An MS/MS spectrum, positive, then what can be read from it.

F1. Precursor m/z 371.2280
89.0599 100 C4H9O2+
203.0703 46
133.0861 35 C6H13O3+
195.0995 17
195.0650 11 C10H11O4+
283.0275 5
283.0478 4
87.0439 4 C4H7O2+
Composition C16H35O9+; not identified further. CE 30.

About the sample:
Organism listed for the study: Homo sapiens
Project: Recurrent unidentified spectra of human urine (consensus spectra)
